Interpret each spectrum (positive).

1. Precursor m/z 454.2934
very strong (> 60 %): 313.2719
strong (25–60 %): 314.2775
medium (5–25 %): 89.0658	95.0847	127.1124 [C8H15O+]	131.0453	152.0570	164.9299	170.2021	173.1504	187.1686 [C11H23O2+]	215.1940	223.1630	225.0377	257.2483 [C16H33O2+]	271.0594	281.1129	282.2756	282.3207	296.1738	310.1102	314.1805	336.1756	342.1463	363.0731	412.3050
weak (≤ 5 %): 104.1028	124.0296
Which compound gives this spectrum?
Level 3: LPE 16:0 | C21H44NO7P | [M+H]+. RT = 6.7 min

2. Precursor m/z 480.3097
very strong (> 60 %): 339.2899 [C21H39O3+]
strong (25–60 %): 308.2886	340.2927
medium (5–25 %): 81.0727	97.1005 [C7H13+]	121.1005 [C9H13+]	129.1057	139.0708	140.0618	151.1487 [C11H19+]	164.9168	201.0382	205.0717	209.8732	239.2369 [C16H31O+]	265.2492	291.1965	295.0011	299.0746	301.1131	314.2857 [C22H36N+]	322.2397	333.0480	336.0621	341.2972	345.0973	390.2073	461.2523
Identity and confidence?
lysophosphatidylethanolamine; LPE 18:1; C23H46NO7P; [M+H]+. RT = 6.7 min

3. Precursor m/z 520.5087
very strong (> 60 %): 264.2687
strong (25–60 %): 184.0731	265.2728
medium (5–25 %): 101.0647	124.9967	125.0700	132.1090	160.0899	167.0863	168.0100	172.1160	182.0210	186.0823	216.1514	219.1772	252.2665	253.2797	265.0839	270.3133	282.2797 [C18H36NO+]	291.1898	294.1474	316.2467	337.1821	373.2063	381.3395	473.3633	473.5563
Which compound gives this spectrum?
Cer 18:1;O2/16:0, C34H67NO3, [M+H-H2O]+; ceramide by its class-specific fragments. RT = 8.6 min

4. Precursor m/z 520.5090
very strong (> 60 %): 264.2693
strong (25–60 %): 282.2823
medium (5–25 %): 184.0725	252.2698 [C17H34N+]	264.3163	265.2717	266.2770	270.3166 [C18H40N+]
weak (≤ 5 %): 79.9362	98.9813	107.0891	140.0291	155.0200	163.1248	175.1440	215.0919	231.9363	240.2806	254.2785	256.2629	260.9864	265.0159	271.9043	283.2768	350.3091	381.3220	423.2585	490.4976
Which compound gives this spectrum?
ceramide; Cer 18:1;O2/16:0; C34H67NO3; [M+H-H2O]+. Double-bond positions are not determined. RT = 8.9 min

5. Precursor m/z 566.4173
very strong (> 60 %): 425.4008 [C27H53O3+]
strong (25–60 %): 394.4011	426.4034
medium (5–25 %): 95.0847 [C7H11+]	97.0983	100.9927	113.1312	125.0699	136.0655	189.8730	193.1943	197.0838	213.1283 [C15H17O+]	216.0694	225.1596	237.1630	254.2795	270.2794 [C17H36NO+]	299.3100	321.2164	325.3086	394.4793	395.4032	402.3552	428.4165	548.4078 [C29H59NO6P+]	563.5481	564.3873
Best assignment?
Fragments are those of a lysophosphatidylethanolamine. Mass fits LPE 24:0, C29H60NO7P, as [M+H]+. RT = 10.0 min

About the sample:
Species: Homo sapiens sputum microbiota with fermented food microbes
Acquired on: maXis
Study design: Co-cultures of cystic fibrosis sputum samples with fermented food samples were grown in the WinCF system. Designs include fermented foods alone, sputum alone, sputum with food, and fermented foods at varying pH.
Sample: treatment: co-culture with fermented food FF5; material: cystic fibrosis sputum
Title: CF Sputum vs. Food
